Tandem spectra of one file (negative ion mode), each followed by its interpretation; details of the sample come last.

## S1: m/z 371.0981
(57.0345 53)(C3H5O-) (83.0138 88)(C4H3O2-) (125.0244 1000)(C6H5O3-) (126.0278 35) (149.0243 114)(C8H5O3-) (167.0349 124)(C8H7O4-) (209.0453 188)(C10H9O5-) (233.0453 63)(C12H9O5-) (287.0772 36) (371.0977 147)(C16H19O10- precursor)
C16H19O10-; most likely C16H20O10 as [M-H]-. No structure assigned. Collision energy 27.5.

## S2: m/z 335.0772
(57.0344 137)(C3H5O-) (93.0346 32) (109.0295 41)(C6H5O2-) (121.0294 64)(C7H5O2-) (125.0244 1000)(C6H5O3-) (137.0244 117)(C7H5O3-) (149.0245 58)(C8H5O3-) (164.0114 71) (165.0193 237)(C8H5O4-) (177.0192 670)(C9H5O4-) (178.0229 34) (197.0454 112)(C9H9O5-) (303.0514 34)
C16H15O8-; most likely C16H16O8 as [M-H]-. No structure assigned. Collision energy 27.5.

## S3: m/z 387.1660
(59.0138 70)(C2H3O2-) (71.0138 116)(C3H3O2-) (87.0087 182)(C3H3O3-) (111.0086 38) (115.0037 594)(C4H3O4-) (139.0038 56) (157.0142 81)(C6H5O5-) (175.0246 1000)(C6H7O6-) (176.0280 34) (241.1444 41)(C13H21O4-) (269.1387 71) (287.1499 55)(C14H23O6-) (307.1543 55) (327.1454 62)(C16H23O7- loss of C2H4O2)
C18H27O9-; most likely C18H28O9 as [M-H]-. No structure assigned. Collision energy 27.5.

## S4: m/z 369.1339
(238.0631 56) (241.0506 48)(C14H9O4-) (281.0455 238)(C16H9O5- loss of C5H12O) (282.0531 431)(C16H10O5-•) (283.0566 36) (291.0656 42)(C18H11O4- loss of C3H10O2) (293.0457 32) (294.0532 405)(C17H10O5-•) (295.0565 40) (333.1125 33) (351.1234 1000)(C21H19O5- loss of H2O) (352.1269 144) (369.1339 439)(C21H21O6- precursor)
C21H21O6-; most likely C21H22O6 as [M-H]-. No structure assigned. Collision energy 27.5.

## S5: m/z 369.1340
(83.0138 92)(C4H3O2-) (97.0295 116)(C5H5O2-) (109.0294 340)(C6H5O2-) (121.0294 48)(C7H5O2-) (123.0452 263)(C7H7O2-) (139.0400 50)(C7H7O3-) (146.0370 55)(C9H6O2-•) (149.0243 115)(C8H5O3-) (151.0401 110)(C8H7O3-) (161.0245 57)(C9H5O3-) (161.0605 92)(C10H9O2-) (162.0316 50)(C9H6O3-•) (203.0710 84)(C12H11O3-) (205.0505 170)(C11H9O4-) (205.0867 92)(C12H13O3-) (207.1020 90) (217.0857 62) (245.0822 58)(C14H13O4-) (247.0612 81)(C13H11O5-) (259.0968 48) (325.1445 149)(C20H21O4- loss of CO2) (369.1335 1000)(C21H21O6- precursor)
C21H21O6-; most likely C21H22O6 as [M-H]-. No structure assigned. Collision energy 27.5.

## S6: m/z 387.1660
(59.0137 87)(C2H3O2-) (61.9883 53) (71.0138 158)(C3H3O2-) (72.9930 33) (83.0139 31) (87.0087 213)(C3H3O3-) (99.0087 44)(C4H3O3-) (115.0037 647)(C4H3O4-) (139.0036 45) (157.0141 61)(C6H5O5-) (175.0246 1000)(C6H7O6-) (176.0282 31) (211.1333 56) (225.1496 42)(C13H21O3-) (237.1504 34) (241.1445 136)(C13H21O4-) (261.1495 58)(C16H21O3-) (269.1392 157)(C14H21O5-) (287.1507 164)(C14H23O6-) (307.1540 71) (327.1450 173)(C16H23O7- loss of C2H4O2)
Ion formula C18H27O9-; adduct and structure open. Collision energy 27.5.

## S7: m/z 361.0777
(153.0194 134)(C7H5O4-) (163.0402 35) (181.0142 274)(C8H5O5-) (193.0140 36) (197.0091 137)(C8H5O6-) (198.0169 1000)(C8H6O6-•) (199.0244 201)(C8H7O6-) (361.0771 596)(C14H17O11- precursor)
C14H17O11-; most likely C14H18O11 as [M-H]-. No structure assigned. Collision energy 27.5.

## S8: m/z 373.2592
(57.0344 8)(C3H5O-) (59.0137 9)(C2H3O2-) (97.0658 9)(C6H9O-) (121.1022 11)(C9H13-) (123.0817 9)(C8H11O-) (125.0971 9)(C8H13O-) (139.1126 18)(C9H15O-) (141.1283 9)(C9H17O-) (157.1234 18)(C9H17O2-) (169.1231 12)(C10H17O2-) (185.1182 44)(C10H17O3-) (210.0534 20) (211.0610 17) (215.1287 91)(C11H19O4-) (313.2386 10)(C18H33O4- loss of C2H4O2) (325.2380 10)(C19H33O4- loss of CH4O2) (341.2324 9) (343.2483 74)(C19H35O5- loss of CH2O) (344.2522 8) (355.2485 25)(C20H35O5- loss of H2O) (371.2430 15) (373.2591 1000)(C20H37O6- precursor)
Ion formula C20H37O6-; adduct and structure open. Collision energy 27.5.

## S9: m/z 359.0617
(69.0344 23) (83.0138 242)(C4H3O2-) (139.0037 333) (140.0114 71)(C6H4O4-•) (141.0192 51)(C6H5O4-) (153.0193 32)(C7H5O4-) (166.9982 43) (168.0063 666)(C7H4O5-•) (169.0142 217)(C7H5O5-) (172.0013 34) (194.9933 25) (196.0012 471) (197.0088 343)(C8H5O6-) (331.0672 36)(C13H15O10- loss of CO) (359.0617 1000)(C14H15O11- precursor)
Ion formula C14H15O11-; adduct and structure open. Collision energy 27.5.

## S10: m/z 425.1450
(83.0137 35)(C4H3O2-) (138.0319 24) (150.0319 23) (163.0399 88)(C9H7O3-) (164.0471 22) (165.0190 76)(C8H5O4-) (166.0273 24) (177.0560 47)(C10H9O3-) (178.0268 21) (179.0347 34)(C9H7O4-) (191.0349 99)(C10H7O4-) (205.0503 194)(C11H9O4-) (206.0948 39) (207.0301 38)(C10H7O5-) (219.0661 28)(C12H11O4-) (233.0453 389)(C12H9O5-) (233.0822 24)(C13H13O4-) (234.0885 34) (235.0972 238)(C13H15O4-) (262.0843 582)(C14H14O5-•) (263.0919 269)(C14H15O5-) (425.1447 1000)(C20H25O10- precursor)
C20H25O10-; most likely C20H26O10 as [M-H]-. No structure assigned. Collision energy 27.5.

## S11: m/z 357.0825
(59.0139 47)(C2H3O2-) (61.9883 22) (79.0189 97)(C5H3O-) (83.0138 176)(C4H3O2-) (121.0296 67)(C7H5O2-) (122.0376 23) (123.0452 27)(C7H7O2-) (125.0245 20) (137.0242 123)(C7H5O3-) (137.0605 24)(C8H9O2-) (138.0323 539)(C7H6O3-•) (139.0360 25) (151.0037 32) (151.0401 27)(C8H7O3-) (165.0193 17) (166.0271 200)(C8H6O4-•) (167.0350 245)(C8H7O4-) (170.0220 318)(C7H6O5-•) (194.0219 558)(C9H6O5-•) (195.0294 169)(C9H7O5-) (357.0831 1000)(C15H17O10- precursor)
C15H17O10-; most likely C15H18O10 as [M-H]-. No structure assigned. Collision energy 27.5.

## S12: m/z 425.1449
(83.0139 33)(C4H3O2-) (150.0320 20) (163.0400 86)(C9H7O3-) (165.0190 72)(C8H5O4-) (166.0264 20) (177.0556 34)(C10H9O3-) (178.0270 24) (179.0343 26)(C9H7O4-) (191.0346 77)(C10H7O4-) (205.0504 209)(C11H9O4-) (206.0943 38) (207.0291 43) (219.0663 24)(C12H11O4-) (233.0452 338)(C12H9O5-) (234.0491 22) (234.0896 49) (235.0973 225)(C13H15O4-) (261.0770 17) (262.0843 496)(C14H14O5-•) (263.0918 283) (275.0927 19) (425.1450 1000)(C20H25O10- precursor)
C20H25O10-; most likely C20H26O10 as [M-H]-. No structure assigned. Collision energy 27.5.

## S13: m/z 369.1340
(83.0137 41)(C4H3O2-) (97.0294 78)(C5H5O2-) (109.0295 314)(C6H5O2-) (121.0296 42)(C7H5O2-) (121.0657 36)(C8H9O-) (123.0452 229)(C7H7O2-) (149.0242 71)(C8H5O3-) (151.0399 89)(C8H7O3-) (159.0455 41)(C10H7O2-) (161.0245 54)(C9H5O3-) (161.0608 66)(C10H9O2-) (189.0555 38)(C11H9O3-) (203.0709 59)(C12H11O3-) (205.0504 118)(C11H9O4-) (205.0862 88) (207.1019 61) (217.0870 76)(C13H13O3-) (245.0816 39)(C14H13O4-) (247.0612 65)(C13H11O5-) (259.0982 37)(C15H15O4-) (325.1438 106)(C20H21O4- loss of CO2) (369.1337 1000)(C21H21O6- precursor)
C21H21O6-; most likely C21H22O6 as [M-H]-. No structure assigned. Collision energy 27.5.

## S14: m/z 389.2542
(57.0344 19)(C3H5O-) (59.0138 30)(C2H3O2-) (73.0295 24)(C3H5O2-) (87.0452 56)(C4H7O2-) (97.0659 13)(C6H9O-) (99.0815 10)(C6H11O-) (109.0658 9) (123.0815 16)(C8H11O-) (125.0973 53)(C8H13O-) (137.0244 18)(C7H5O3-) (137.0970 10)(C9H13O-) (153.0918 10)(C9H13O2-) (171.1027 76)(C9H15O3-) (201.1131 243)(C10H17O4-) (202.1168 18) (208.0374 35) (209.0447 13) (215.1287 31)(C11H19O4-) (343.2107 10) (371.0982 38) (371.2438 42)(C20H35O6- loss of H2O) (389.2543 1000)(C20H37O7- precursor)
C20H37O7-; most likely C20H38O7 as [M-H]-. No structure assigned. Collision energy 27.5.

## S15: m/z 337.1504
(59.0138 1000)(C2H3O2-) (71.0138 75)(C3H3O2-) (89.0244 94)(C3H5O3-) (101.0246 38) (119.0351 43)(C4H7O4-) (179.0562 41)(C6H11O6-)
Ion formula C14H25O9-; adduct and structure open. Collision energy 27.5.

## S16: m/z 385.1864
(57.0345 128)(C3H5O-) (58.0059 40) (59.0138 1000)(C2H3O2-) (71.0138 676)(C3H3O2-) (72.9930 49)(C2HO3-) (73.0295 45)(C3H5O2-) (85.0295 139)(C4H5O2-) (87.0087 65)(C3H3O3-) (89.0244 908)(C3H5O3-) (99.0452 64)(C5H7O2-) (101.0244 467)(C4H5O3-) (113.0245 307)(C5H5O3-) (119.0350 397)(C4H7O4-) (137.0972 44)(C9H13O-) (143.0350 43)(C6H7O4-) (161.0457 84)(C6H9O5-) (165.0921 731)(C10H13O2-) (179.0561 87)(C6H11O6-) (187.1128 108)(C13H15O-) (205.1235 105)(C13H17O2-) (223.1335 62)(C13H19O3-) (385.1852 105)(C19H29O8- precursor)
C19H29O8-; most likely C19H30O8 as [M-H]-. No structure assigned. Collision energy 27.5.

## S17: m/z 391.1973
(59.0138 1000)(C2H3O2-) (71.0138 81)(C3H3O2-) (89.0244 41)(C3H5O3-) (101.0244 63)(C4H5O3-) (113.0246 34) (151.0035 65) (161.0454 32) (229.0503 222) (271.0585 38) (331.1761 93)(C16H27O7- loss of C2H4O2) (391.1970 160)(C18H31O9- precursor)
C18H31O9-; most likely C18H32O9 as [M-H]-. No structure assigned. Collision energy 27.5.

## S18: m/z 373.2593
(57.0345 8)(C3H5O-) (59.0137 12)(C2H3O2-) (61.9882 16) (87.0452 8)(C4H7O2-) (97.0658 8)(C6H9O-) (121.1020 11)(C9H13-) (123.0814 8)(C8H11O-) (125.0971 9)(C8H13O-) (139.1129 14)(C9H15O-) (157.1234 15)(C9H17O2-) (169.1233 10)(C10H17O2-) (171.1023 12)(C9H15O3-) (185.1181 40)(C10H17O3-) (215.1288 109)(C11H19O4-) (313.2380 12)(C18H33O4- loss of C2H4O2) (325.2384 10)(C19H33O4- loss of CH4O2) (341.2326 9)(C19H33O5- loss of CH4O) (343.2487 82)(C19H35O5- loss of CH2O) (344.2524 11) (355.2491 27)(C20H35O5- loss of H2O) (371.2413 14) (373.2591 1000)(C20H37O6- precursor)
Ion formula C20H37O6-; adduct and structure open. Collision energy 27.5.

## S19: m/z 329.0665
(109.0295 192)(C6H5O2-) (167.0349 42)(C8H7O4-) (177.0192 139)(C9H5O4-) (202.9984 114) (219.0296 1000)(C11H7O5-) (220.0327 61) (329.0659 78)(C17H13O7- precursor)
C17H13O7-; most likely C17H14O7 as [M-H]-. No structure assigned. Collision energy 27.5.

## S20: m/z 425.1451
(83.0137 46)(C4H3O2-) (138.0322 24) (150.0320 27) (163.0399 100)(C9H7O3-) (165.0192 87)(C8H5O4-) (166.0271 25) (177.0556 39)(C10H9O3-) (178.0273 26) (179.0349 33)(C9H7O4-) (191.0349 100)(C10H7O4-) (192.0426 25) (205.0504 228)(C11H9O4-) (206.0945 47) (207.0299 45)(C10H7O5-) (219.0666 31)(C12H11O4-) (233.0453 422)(C12H9O5-) (233.0786 25) (234.0893 45) (235.0972 276)(C13H15O4-) (262.0843 619)(C14H14O5-•) (263.0917 336) (425.1449 1000)(C20H25O10- precursor)
C20H25O10-; most likely C20H26O10 as [M-H]-. No structure assigned. Collision energy 27.5.

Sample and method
Organism listed for the study: Pleuropterus multiflorus
Acquired on: Q Exactive
Title: Reference metabolome of Pleuropterus multiflorus, several tissues, redundant spectra removed
